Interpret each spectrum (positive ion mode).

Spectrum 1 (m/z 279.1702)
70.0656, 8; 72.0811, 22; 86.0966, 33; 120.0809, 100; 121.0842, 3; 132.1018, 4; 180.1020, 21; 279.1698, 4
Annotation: Ion C15H23N2O3+, likely [M+H]+ of C15H22N2O3; structure open. Likely class: Carboxylic acids and derivatives. Confidence 0.86. Elutes at 2.9 min.
Annotated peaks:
  279.1698: C15H23N2O3+ precursor
  180.1020: C10H14NO2+ loss of C5H9NO
  120.0809: C8H10N+
  86.0966: C5H12N+
  72.0811: C4H10N+
  70.0656: C4H8N+

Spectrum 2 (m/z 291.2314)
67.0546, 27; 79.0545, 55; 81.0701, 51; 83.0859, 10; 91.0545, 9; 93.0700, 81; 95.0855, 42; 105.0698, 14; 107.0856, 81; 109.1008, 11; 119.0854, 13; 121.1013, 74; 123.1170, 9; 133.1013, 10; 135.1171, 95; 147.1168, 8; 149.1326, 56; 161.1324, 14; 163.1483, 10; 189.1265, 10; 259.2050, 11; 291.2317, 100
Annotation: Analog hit: FA 18:4 ethyl ester | [M+H]+ | delta -14.0157 | -CH2. So [M+H]+ of C19H30O2. Most simply one CH2 fewer (demethylated form or lower homolog), position undetermined. The formula is firmer than the structure. Elutes at 6.8 min.
Annotated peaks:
  291.2317: C19H31O2+ precursor
  259.2050: C18H27O+ loss of CH4O
  163.1483: C12H19+
  161.1324: C12H17+
  149.1326: C11H17+
  147.1168: C11H15+
  135.1171: C10H15+
  133.1013: C10H13+
  123.1170: C9H15+
  121.1013: C9H13+
  119.0854: C9H11+
  109.1008: C8H13+
  107.0856: C8H11+
  105.0698: C8H9+
  95.0855: C7H11+
  93.0700: C7H9+
  91.0545: C7H7+
  83.0859: C6H11+
  81.0701: C6H9+
  79.0545: C6H7+
  67.0546: C5H7+

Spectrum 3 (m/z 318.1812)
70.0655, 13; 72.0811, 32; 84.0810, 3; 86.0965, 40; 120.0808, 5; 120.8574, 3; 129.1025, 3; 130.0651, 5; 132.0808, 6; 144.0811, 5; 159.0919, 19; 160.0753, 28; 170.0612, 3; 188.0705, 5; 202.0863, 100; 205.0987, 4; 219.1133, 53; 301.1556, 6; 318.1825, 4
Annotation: Level 3: related to the [M+H]+ ion of Val-trp, CC(C)C(N)C(=O)NC(Cc1c[nH]c2ccccc12)C(=O)O, with +CH2 (+14.0157 Da). Formula C17H23N3O3, [M+H]+. The scaffold is a hypothesis. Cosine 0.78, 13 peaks. Elutes at 3.2 min.
Annotated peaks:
  318.1825: C17H24N3O3+ precursor
  301.1556: C17H21N2O3+ loss of NH3
  219.1133: C12H15N2O2+ loss of C5H9NO
  202.0863: C12H12NO2+
  188.0705: C11H10NO2+
  160.0753: C10H10NO+
  159.0919: C10H11N2+
  144.0811: C10H10N+
  132.0808: C9H10N+
  130.0651: C9H8N+
  129.1025: C6H13N2O+
  120.0808: C8H10N+
  86.0965: C5H12N+
  84.0810: C5H10N+
  72.0811: C4H10N+
  70.0655: C4H8N+

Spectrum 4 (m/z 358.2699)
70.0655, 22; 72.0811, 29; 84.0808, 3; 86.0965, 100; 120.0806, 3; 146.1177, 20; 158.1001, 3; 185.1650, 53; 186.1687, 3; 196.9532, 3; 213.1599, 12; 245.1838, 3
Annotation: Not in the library, but it fragments like H-Leu-Ile-OH (CCC(C)C(NC(=O)C(N)CC(C)C)C(=O)O) offset by +113.0841 = +C6H11NO. Likely C18H35N3O4, observed as [M+H]+. The link is tentative. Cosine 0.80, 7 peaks. Elutes at 3.5 min.
Annotated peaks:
  185.1650: C10H21N2O+
  146.1177: C7H16NO2+
  120.0806: C8H10N+
  86.0965: C5H12N+
  84.0808: C5H10N+
  72.0811: C4H10N+
  70.0655: C4H8N+

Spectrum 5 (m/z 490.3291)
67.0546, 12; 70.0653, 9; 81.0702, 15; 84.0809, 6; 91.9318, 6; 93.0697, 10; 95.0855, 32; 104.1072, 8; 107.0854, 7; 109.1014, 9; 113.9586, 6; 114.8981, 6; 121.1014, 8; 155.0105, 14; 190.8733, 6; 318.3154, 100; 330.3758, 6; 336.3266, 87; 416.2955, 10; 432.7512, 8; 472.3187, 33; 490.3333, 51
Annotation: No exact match. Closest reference: LPE O-18:2 ([M+H]+ 464.3136), shifted by +26.0157 (+C2H2). That gives C25H48NO6P ([M+H]+). Likely change: C2H2 more (two carbons and a double bond). The formula is firmer than the structure. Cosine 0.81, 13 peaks. Elutes at 6.6 min.
Annotated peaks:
  490.3333: C25H49NO6P+ precursor
  472.3187: C25H47NO5P+ loss of H2O
  336.3266: C22H42NO+
  318.3154: C22H40N+
  155.0105: C3H8O5P+
  121.1014: C9H13+
  109.1014: C8H13+
  107.0854: C8H11+
  95.0855: C7H11+
  93.0697: C7H9+
  84.0809: C5H10N+
  81.0702: C6H9+
  70.0653: C4H8N+

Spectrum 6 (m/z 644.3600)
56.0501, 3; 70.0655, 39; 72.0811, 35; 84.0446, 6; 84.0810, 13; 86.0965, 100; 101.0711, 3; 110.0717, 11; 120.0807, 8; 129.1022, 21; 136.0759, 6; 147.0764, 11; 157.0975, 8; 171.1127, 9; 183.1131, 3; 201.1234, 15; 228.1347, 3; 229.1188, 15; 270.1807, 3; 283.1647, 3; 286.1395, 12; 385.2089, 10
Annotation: Ion C28H50N7O10+, likely [M+H]+ of C28H49N7O10; structure open. Confidence 0.97. Elutes at 2.8 min.
Annotated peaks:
  385.2089: C17H29N4O6+
  286.1395: C12H20N3O5+
  229.1188: C10H17N2O4+
  201.1234: C9H17N2O3+
  171.1127: C8H15N2O2+
  157.0975: C7H13N2O2+
  147.0764: C5H11N2O3+
  136.0759: C8H10NO+
  129.1022: C6H13N2O+
  120.0807: C8H10N+
  110.0717: C5H8N3+
  86.0965: C5H12N+
  84.0810: C5H10N+
  84.0446: C4H6NO+
  72.0811: C4H10N+
  70.0655: C4H8N+

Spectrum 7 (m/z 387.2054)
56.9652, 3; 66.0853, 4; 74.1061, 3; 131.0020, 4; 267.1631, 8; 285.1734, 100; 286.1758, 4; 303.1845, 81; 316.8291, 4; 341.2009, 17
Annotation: No confident match or formula. Elutes at 6.8 min.

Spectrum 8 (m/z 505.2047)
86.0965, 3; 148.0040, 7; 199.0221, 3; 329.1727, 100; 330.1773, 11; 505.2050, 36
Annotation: Ion C24H34NaO10+, likely [M+Na]+ of C24H34O10; structure open. Confidence 0.95. Elutes at 4.2 min.
Annotated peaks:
  505.2050: C24H34NaO10+ precursor
  329.1727: C18H26NaO4+

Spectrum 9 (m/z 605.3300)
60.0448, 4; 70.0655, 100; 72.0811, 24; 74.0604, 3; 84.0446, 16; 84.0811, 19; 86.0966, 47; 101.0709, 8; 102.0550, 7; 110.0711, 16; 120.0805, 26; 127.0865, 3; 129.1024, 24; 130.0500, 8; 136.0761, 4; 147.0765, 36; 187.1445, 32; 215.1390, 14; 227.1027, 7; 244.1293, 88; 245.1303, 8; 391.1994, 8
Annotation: Ion C29H45N6O8+, likely [M+H]+ of C29H44N6O8; structure open. Confidence 0.95. Elutes at 2.8 min.
Annotated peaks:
  244.1293: C10H18N3O4+
  227.1027: C10H15N2O4+
  215.1390: C10H19N2O3+
  187.1445: C9H19N2O2+
  147.0765: C5H11N2O3+
  130.0500: C5H8NO3+
  129.1024: C6H13N2O+
  120.0805: C8H10N+
  110.0711: C5H8N3+
  102.0550: C4H8NO2+
  101.0709: C4H9N2O+
  86.0966: C5H12N+
  84.0811: C5H10N+
  84.0446: C4H6NO+
  72.0811: C4H10N+
  70.0655: C4H8N+

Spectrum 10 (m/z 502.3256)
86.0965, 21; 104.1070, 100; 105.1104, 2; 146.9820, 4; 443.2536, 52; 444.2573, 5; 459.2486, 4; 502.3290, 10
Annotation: The ion is C24H50NNaO6P+. Likely class: Glycerophospholipids. Confidence 1.00. Elutes at 6.3 min.
Annotated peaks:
  502.3290: C24H50NNaO6P+ precursor
  443.2536: C21H41NaO6P+ loss of C3H9N
  146.9820: C2H5NaO4P+
  104.1070: C5H14NO+
  86.0965: C5H12N+

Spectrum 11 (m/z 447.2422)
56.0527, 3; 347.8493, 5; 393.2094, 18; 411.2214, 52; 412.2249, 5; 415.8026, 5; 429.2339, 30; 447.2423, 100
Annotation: Unassigned. Elutes at 5.0 min.

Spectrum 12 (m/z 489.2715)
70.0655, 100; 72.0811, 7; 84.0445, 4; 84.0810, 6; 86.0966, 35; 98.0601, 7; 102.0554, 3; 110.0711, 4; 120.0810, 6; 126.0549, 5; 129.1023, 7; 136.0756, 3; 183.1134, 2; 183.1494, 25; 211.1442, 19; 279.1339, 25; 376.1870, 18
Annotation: Ion C25H37N4O6+, likely [M+H]+ of C25H36N4O6; structure open. Likely class: Polypeptides. Confidence 0.94. Elutes at 2.6 min.
Annotated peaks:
  376.1870: C19H26N3O5+
  279.1339: C14H19N2O4+
  211.1442: C11H19N2O2+
  183.1494: C10H19N2O+
  129.1023: C6H13N2O+
  126.0549: C6H8NO2+
  120.0810: C8H10N+
  110.0711: C5H8N3+
  98.0601: C5H8NO+
  86.0966: C5H12N+
  84.0810: C5H10N+
  84.0445: C4H6NO+
  72.0811: C4H10N+
  70.0655: C4H8N+
Candidates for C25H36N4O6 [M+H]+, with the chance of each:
  CCC(C)C(N)C(=O)N1CCCC1C(=O)N1CCCC1C(=O)NC(Cc1ccc(O)cc1)C(=O)O (in silico) 9%
  CC(C)CC(N)C(=O)N1CCCC1C(=O)N1CCCC1C(=O)NC(Cc1ccc(O)cc1)C(=O)O (in silico) 7%
  none of these 84%

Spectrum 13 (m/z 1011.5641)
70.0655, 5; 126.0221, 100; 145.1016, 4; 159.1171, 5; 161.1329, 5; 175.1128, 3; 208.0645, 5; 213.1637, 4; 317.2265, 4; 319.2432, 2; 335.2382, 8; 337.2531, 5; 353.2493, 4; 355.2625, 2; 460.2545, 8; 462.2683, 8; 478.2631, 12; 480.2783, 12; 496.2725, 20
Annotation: Unknown. Elutes at 3.9 min.

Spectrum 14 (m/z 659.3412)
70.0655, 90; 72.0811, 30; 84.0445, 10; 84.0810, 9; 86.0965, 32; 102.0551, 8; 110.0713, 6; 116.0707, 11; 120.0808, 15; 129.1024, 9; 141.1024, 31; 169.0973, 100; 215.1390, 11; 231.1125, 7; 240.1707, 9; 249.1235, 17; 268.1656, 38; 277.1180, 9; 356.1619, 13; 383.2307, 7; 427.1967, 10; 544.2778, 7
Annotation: Ion C32H47N6O9+, likely [M+H]+ of C32H46N6O9; structure open. Confidence 0.94. Elutes at 3.1 min.
Annotated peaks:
  544.2778: C27H38N5O7+
  277.1180: C14H17N2O4+
  268.1656: C13H22N3O3+
  249.1235: C13H17N2O3+
  240.1707: C12H22N3O2+
  231.1125: C13H15N2O2+
  215.1390: C10H19N2O3+
  169.0973: C8H13N2O2+
  141.1024: C7H13N2O+
  129.1024: C6H13N2O+
  120.0808: C8H10N+
  116.0707: C5H10NO2+
  110.0713: C5H8N3+
  102.0551: C4H8NO2+
  86.0965: C5H12N+
  84.0810: C5H10N+
  84.0445: C4H6NO+
  72.0811: C4H10N+
  70.0655: C4H8N+

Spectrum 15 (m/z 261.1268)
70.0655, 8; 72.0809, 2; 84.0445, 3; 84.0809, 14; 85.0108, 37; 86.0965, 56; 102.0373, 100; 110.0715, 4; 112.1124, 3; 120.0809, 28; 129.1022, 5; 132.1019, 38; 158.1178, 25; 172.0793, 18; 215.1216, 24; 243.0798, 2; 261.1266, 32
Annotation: Ion C11H21N2O3S+, likely [M+H]+ of C11H20N2O3S; structure open. Likely class: Carboxylic acids and derivatives. Confidence 0.98. Elutes at 2.4 min.
Annotated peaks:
  261.1266: C11H21N2O3S+ precursor
  215.1216: C10H19N2OS+ loss of CH2O2
  172.0793: C8H14NOS+ loss of C3H7NO2
  158.1178: C8H16NO2+
  132.1019: C6H14NO2+
  129.1022: C6H13N2O+
  120.0809: C8H10N+
  102.0373: C4H8NS+
  86.0965: C5H12N+
  85.0108: C4H5S+
  84.0809: C5H10N+
  70.0655: C4H8N+

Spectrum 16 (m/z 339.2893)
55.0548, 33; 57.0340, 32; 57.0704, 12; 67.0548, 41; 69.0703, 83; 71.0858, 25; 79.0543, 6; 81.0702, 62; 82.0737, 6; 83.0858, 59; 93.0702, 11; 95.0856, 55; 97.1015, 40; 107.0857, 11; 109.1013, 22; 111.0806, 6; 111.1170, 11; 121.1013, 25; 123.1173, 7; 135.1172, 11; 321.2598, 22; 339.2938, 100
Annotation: Lipid MG 18:1 (C21H40O4, [M+H-H2O]+), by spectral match. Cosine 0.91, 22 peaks. Elutes at 6.1 min.
Annotated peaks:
  135.1172: C10H15+
  123.1173: C9H15+
  121.1013: C9H13+
  111.1170: C8H15+
  111.0806: C7H11O+
  109.1013: C8H13+
  107.0857: C8H11+
  97.1015: C7H13+
  95.0856: C7H11+
  93.0702: C7H9+
  83.0858: C6H11+
  81.0702: C6H9+
  79.0543: C6H7+
  71.0858: C5H11+
  69.0703: C5H9+
  67.0548: C5H7+
  57.0704: C4H9+
  57.0340: C3H5O+
  55.0548: C4H7+

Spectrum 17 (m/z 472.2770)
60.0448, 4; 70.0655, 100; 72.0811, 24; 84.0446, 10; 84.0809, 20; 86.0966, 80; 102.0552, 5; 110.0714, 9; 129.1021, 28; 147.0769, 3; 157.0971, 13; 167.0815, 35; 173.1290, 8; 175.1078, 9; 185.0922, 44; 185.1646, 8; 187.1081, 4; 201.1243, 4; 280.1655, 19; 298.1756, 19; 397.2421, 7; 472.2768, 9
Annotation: Ion C21H38N5O7+, likely [M+H]+ of C21H37N5O7; structure open. Confidence 0.98. Elutes at 2.1 min.
Annotated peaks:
  472.2768: C21H38N5O7+ precursor
  298.1756: C14H24N3O4+
  280.1655: C14H22N3O3+
  201.1243: C9H17N2O3+
  185.1646: C10H21N2O+
  185.0922: C8H13N2O3+
  175.1078: C7H15N2O3+
  173.1290: C8H17N2O2+
  167.0815: C8H11N2O2+
  157.0971: C7H13N2O2+
  129.1021: C6H13N2O+
  110.0714: C5H8N3+
  102.0552: C4H8NO2+
  86.0966: C5H12N+
  84.0809: C5H10N+
  84.0446: C4H6NO+
  72.0811: C4H10N+
  70.0655: C4H8N+
  60.0448: C2H6NO+
Candidates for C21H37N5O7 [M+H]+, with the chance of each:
  CCC(C)C(NC(=O)C(CO)NC(=O)C1CCCN1)C(=O)NC(C(=O)NCC(=O)O)C(C)C (in silico) 10%
  CC(C)CC(NC(=O)C(CO)NC(=O)C1CCCN1)C(=O)NC(C(=O)NCC(=O)O)C(C)C (in silico) 3%
  none of these 87%

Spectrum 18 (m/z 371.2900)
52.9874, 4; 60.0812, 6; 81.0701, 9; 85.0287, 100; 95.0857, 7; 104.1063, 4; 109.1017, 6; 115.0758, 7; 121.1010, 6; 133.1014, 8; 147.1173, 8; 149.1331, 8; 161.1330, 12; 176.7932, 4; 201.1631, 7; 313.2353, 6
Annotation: Formula only (level 4): C20H38N2O4, [M+H]+. Elutes at 6.0 min.
Annotated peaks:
  201.1631: C15H21+
  161.1330: C12H17+
  149.1331: C11H17+
  147.1173: C11H15+
  133.1014: C10H13+
  121.1010: C9H13+
  115.0758: C6H11O2+
  109.1017: C8H13+
  104.1063: C5H14NO+
  95.0857: C7H11+
  85.0287: C4H5O2+
  81.0701: C6H9+
  60.0812: C3H10N+

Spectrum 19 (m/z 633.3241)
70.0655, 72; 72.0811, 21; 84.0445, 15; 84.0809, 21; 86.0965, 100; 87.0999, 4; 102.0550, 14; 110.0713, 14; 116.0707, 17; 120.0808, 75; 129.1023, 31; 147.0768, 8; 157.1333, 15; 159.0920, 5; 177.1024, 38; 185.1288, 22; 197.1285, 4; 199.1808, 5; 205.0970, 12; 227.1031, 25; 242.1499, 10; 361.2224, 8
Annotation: Ion C30H45N6O9+, likely [M+H]+ of C30H44N6O9; structure open. Confidence 0.96. Elutes at 3.0 min.
Annotated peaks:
  361.2224: C18H33O7+
  242.1499: C11H20N3O3+
  227.1031: C10H15N2O4+
  205.0970: C11H13N2O2+
  199.1808: C11H23N2O+
  197.1285: C10H17N2O2+
  185.1288: C9H17N2O2+
  177.1024: C10H13N2O+
  159.0920: C10H11N2+
  157.1333: C8H17N2O+
  147.0768: C5H11N2O3+
  129.1023: C6H13N2O+
  120.0808: C8H10N+
  116.0707: C5H10NO2+
  110.0713: C5H8N3+
  102.0550: C4H8NO2+
  86.0965: C5H12N+
  84.0809: C5H10N+
  84.0445: C4H6NO+
  72.0811: C4H10N+
  70.0655: C4H8N+
Candidates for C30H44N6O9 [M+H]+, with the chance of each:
  CC(C)CC(N)C(=O)NC(C)C(=O)NCC(=O)NC(Cc1ccccc1)C(=O)NC(CCC(=O)O)C(=O)N1CCCC1C(=O)O (in silico) 11%
  none of these 89%

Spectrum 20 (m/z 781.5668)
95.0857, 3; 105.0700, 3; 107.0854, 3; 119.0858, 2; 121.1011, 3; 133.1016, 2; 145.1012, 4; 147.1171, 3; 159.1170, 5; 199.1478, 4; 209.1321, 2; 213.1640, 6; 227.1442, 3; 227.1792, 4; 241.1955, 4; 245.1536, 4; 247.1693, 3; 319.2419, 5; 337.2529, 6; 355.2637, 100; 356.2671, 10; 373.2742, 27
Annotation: No confident match or formula. Elutes at 4.9 min.

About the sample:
Organism: Mus musculus
MS platform: Q Exactive
Method: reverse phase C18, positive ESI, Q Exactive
Extract: methanol-water (1:1)
Data set: ABX 3D Mouse Plates 1-16
MassIVE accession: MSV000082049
